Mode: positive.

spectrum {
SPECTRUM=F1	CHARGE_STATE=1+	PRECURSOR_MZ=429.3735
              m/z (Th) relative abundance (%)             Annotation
               81.0682                      6
               95.0847                      4               C7H11+
              109.0997                      3
              111.1163                      3
              135.0807                      7              C9H11O+
              137.0594                      4
              137.0946                     11              C9H13O+
              149.0943                     10
              151.0741                      5             C9H11O2+
              161.0582                      3
              163.1117                     22             C11H15O+
              165.0907                    100            C10H13O2+
              166.0945                     10
              167.0704                     12
              177.0921                     11
              177.1262                      4
              189.0882                      3
              191.1060                     13            C12H15O2+
              203.1084                      6
              205.1230                     15
              219.1366                     10            C14H19O2+
              429.3730                     83            precursor
}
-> Composition C29H49O2+; not identified further. Class: Prenol lipids. RT 523 s.
Chance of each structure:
  Cc1c(C)c2c(c(C)c1O)C=CC(C)(CCCC(C)CCCC(C)CCCC(C)C)O2 as [M+H]+ 12%
  Tocopherylquinone, CC1=C(C)C(=O)C(CCC(C)(O)CCCC(C)CCCC(C)CCCC(C)C)=C(C)C1=O as [M+H-H2O]+ 9%
  Cc1c(C)c2c(c(C)c1O)CCC(C)(CCCC(C)CCCC(C)CCCC(C)(C)O)O2 as [M+H-H2O]+ 4%
  13-hydroxy-alpha-tocopherol, Cc1c(C)c2c(c(C)c1O)CCC(C)(CCCC(C)CCCC(C)CCCC(C)CO)O2 as [M+H-H2O]+ 3%
  not listed 72%

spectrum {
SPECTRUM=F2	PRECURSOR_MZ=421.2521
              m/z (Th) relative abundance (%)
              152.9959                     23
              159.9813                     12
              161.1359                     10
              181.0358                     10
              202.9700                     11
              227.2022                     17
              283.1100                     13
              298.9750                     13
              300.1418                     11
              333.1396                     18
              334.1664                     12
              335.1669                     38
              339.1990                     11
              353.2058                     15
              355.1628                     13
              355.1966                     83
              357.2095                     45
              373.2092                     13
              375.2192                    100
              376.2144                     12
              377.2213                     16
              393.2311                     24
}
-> No confident match or formula. RT 664 s.

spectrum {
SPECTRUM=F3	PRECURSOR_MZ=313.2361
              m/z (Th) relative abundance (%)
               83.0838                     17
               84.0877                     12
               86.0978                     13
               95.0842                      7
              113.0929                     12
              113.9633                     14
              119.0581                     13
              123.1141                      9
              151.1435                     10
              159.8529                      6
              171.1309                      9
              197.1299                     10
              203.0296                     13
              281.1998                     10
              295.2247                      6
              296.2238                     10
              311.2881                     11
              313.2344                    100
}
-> No annotation. RT 705 s.

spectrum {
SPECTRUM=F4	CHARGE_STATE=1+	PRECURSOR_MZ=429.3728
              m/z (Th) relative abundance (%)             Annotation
               83.0849                      4
              135.0803                     13              C9H11O+
              136.0879                      5
              137.0964                     11              C9H13O+
              149.0957                     15             C10H13O+
              151.0772                      4
              161.0922                      4
              163.1103                     16             C11H15O+
              165.0906                    100            C10H13O2+
              166.0921                     11
              175.1100                      7             C12H15O+
              177.0892                     11
              179.1045                      8
              187.1082                      4
              191.1053                      5            C12H15O2+
              203.1056                      4            C13H15O2+
              205.1211                     14            C13H17O2+
              219.1384                      7
              261.1799                      4
              303.2334                      4
              427.3601                     12
              429.3708                     89            precursor
}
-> Composition C29H49O2+; not identified further. Class: Prenol lipids. RT 526 s.
Chance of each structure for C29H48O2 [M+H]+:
  Cc1c(C)c2c(c(C)c1O)CCC(C)(C=CCC(C)CCCC(C)CCCC(C)C)O2 26%
  not listed 74%

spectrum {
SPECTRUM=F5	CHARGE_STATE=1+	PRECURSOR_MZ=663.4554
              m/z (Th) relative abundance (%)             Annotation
              147.1155                      4
              175.0146                      3
              233.0356                      2
              251.0468                     18
              252.0552                      3
              307.1073                     10
              327.0764                     35           C18H16O4P+
              328.0840                      4
              363.1694                      4
              383.1428                     23
              384.1465                      5
              439.1606                      4
              439.2031                     56           C26H32O4P+
              440.2018                     11
              495.2643                     71 C30H40O4P+ (loss of C12H24)
              496.2648                     14
              551.3268                     31 C34H48O4P+ (loss of C8H16)
              552.3313                     13
              607.3889                     96 C38H56O4P+ (loss of C4H8)
              608.3971                     34          C38H57O4P+•
              609.4025                      6
              663.4522                    100            precursor
}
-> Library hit: Tris(2,4-di-tert-butylphenyl)phosphate; C42H63O4P; [M+H]+; CC(C)(C)c1ccc(OP(=O)(Oc2ccc(C(C)(C)C)cc2C(C)(C)C)Oc2ccc(C(C)(C)C)cc2C(C)(C)C)c(C(C)(C)C)c1. Compound class: Organic acids and derivatives / Organic phosphoric acids and derivatives. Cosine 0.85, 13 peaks. RT 580 s.

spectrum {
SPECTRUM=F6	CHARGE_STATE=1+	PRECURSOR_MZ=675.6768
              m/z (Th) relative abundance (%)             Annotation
               81.0690                      2
               83.0849                      5               C6H11+
               95.0849                      3
               97.1002                      5               C7H13+
              100.0754                      3
              111.1161                      2
              114.0903                      2
              121.1009                      3
              135.1165                      3
              149.1315                      2
              303.3045                      3
              321.3152                     10
              322.3178                      3
              338.3411                    100            C22H44NO+
              339.3444                     21
              340.3492                      2
}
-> Composition C44H87N2O2+; not identified further. Class: Fatty Acyls. RT 467 s.

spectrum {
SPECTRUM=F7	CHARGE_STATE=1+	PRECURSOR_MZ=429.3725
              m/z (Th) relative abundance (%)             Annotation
               81.0691                      3
               85.0988                      5
               97.0992                      3
              121.1004                      5               C9H13+
              135.0788                      5
              137.0941                      7
              149.0959                      9             C10H13O+
              162.0672                      4
              163.1108                     16             C11H15O+
              165.0897                     89            C10H13O2+
              166.0920                      9
              177.0899                     10            C11H13O2+
              191.1065                     12            C12H15O2+
              201.1254                      3
              205.1221                     15            C13H17O2+
              219.1373                      9            C14H19O2+
              233.1549                      4
              289.2139                      5 C19H29O2+ (loss of C10H20)
              303.2279                      3
              345.2772                      3
              401.3404                      3
              429.3722                    100            precursor
}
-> Composition C29H49O2+; not identified further. Class: Prenol lipids. RT 525 s.
Chance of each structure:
  Cc1c(C)c2c(c(C)c1O)C=CC(C)(CCCC(C)CCCC(C)CCCC(C)C)O2 as [M+H]+ 12%
  Tocopherylquinone, CC1=C(C)C(=O)C(CCC(C)(O)CCCC(C)CCCC(C)CCCC(C)C)=C(C)C1=O as [M+H-H2O]+ 9%
  Cc1c(C)c2c(c(C)c1O)CCC(C)(CCCC(C)CCCC(C)CCCC(C)(C)O)O2 as [M+H-H2O]+ 4%
  13-hydroxy-alpha-tocopherol, Cc1c(C)c2c(c(C)c1O)CCC(C)(CCCC(C)CCCC(C)CCCC(C)CO)O2 as [M+H-H2O]+ 3%
  not listed 72%

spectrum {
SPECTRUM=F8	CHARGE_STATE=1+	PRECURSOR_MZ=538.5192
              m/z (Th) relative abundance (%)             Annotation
               82.0644                      3
               95.0856                      2
              252.2691                     12
              253.2723                      2
              256.2660                      2
              264.2682                    100             C18H34N+
              265.2703                     13
              282.2808                     14
              490.4951                      3 C33H64NO+ (loss of CH4O2)
              502.5005                      5
              520.5090                     31
              521.5142                      8
}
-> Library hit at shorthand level: Cer 18:1;O2/16:0 | C34H67NO3 | [M+H]+. Double-bond positions are not determined. RT 566 s.

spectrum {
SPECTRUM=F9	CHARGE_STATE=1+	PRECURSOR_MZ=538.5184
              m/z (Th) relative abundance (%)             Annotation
               95.0846                      3
               96.0785                      2
              102.0765                      3
              105.0686                      2
              109.0966                      5
              123.1144                      4
              129.0707                      3
              133.1041                      2
              143.0818                      3
              252.2344                      3
              252.2671                      9             C17H34N+
              256.2597                      4
              264.2692                    100
              265.2698                     24
              282.2784                     20            C18H36NO+
              283.2863                      3
              490.4854                      8
              502.4996                      6
              520.5043                     30
              521.5149                      9
              522.5200                      8
              536.4866                      3
}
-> Head-group and chain ions give ceramide: Cer 18:1;O2/16:0, C34H67NO3, [M+H]+. RT 567 s.

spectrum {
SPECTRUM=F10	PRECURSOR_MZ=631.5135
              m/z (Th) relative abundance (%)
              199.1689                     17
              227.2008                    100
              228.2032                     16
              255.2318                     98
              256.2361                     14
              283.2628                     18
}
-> No annotation. RT 544 s.

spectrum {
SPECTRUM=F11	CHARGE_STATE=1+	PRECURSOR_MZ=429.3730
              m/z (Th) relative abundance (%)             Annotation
               95.0862                      8
               99.1159                     16               C7H15+
              120.0786                      8
              121.0283                      7              C7H5O2+
              142.0738                      8
              153.0390                      6
              163.1111                     31             C11H15O+
              165.0911                    100            C10H13O2+
              166.0938                     18
              173.1345                      7
              175.1085                     10
              189.1585                      7
              202.1092                      8
              219.1426                     16
              275.1932                     13
              289.2160                      7 C19H29O2+ (loss of C10H20)
              308.2531                      7
              414.3749                      8
              427.2735                     19
              427.3360                      7
              427.3946                      9
              429.3719                     92            precursor
}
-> Composition C29H49O2+; not identified further. RT 716 s.

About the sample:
Organism or sample type: Homo sapiens
MS platform: maXis
Run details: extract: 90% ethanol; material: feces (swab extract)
Study: AMG 500 09202016
Repository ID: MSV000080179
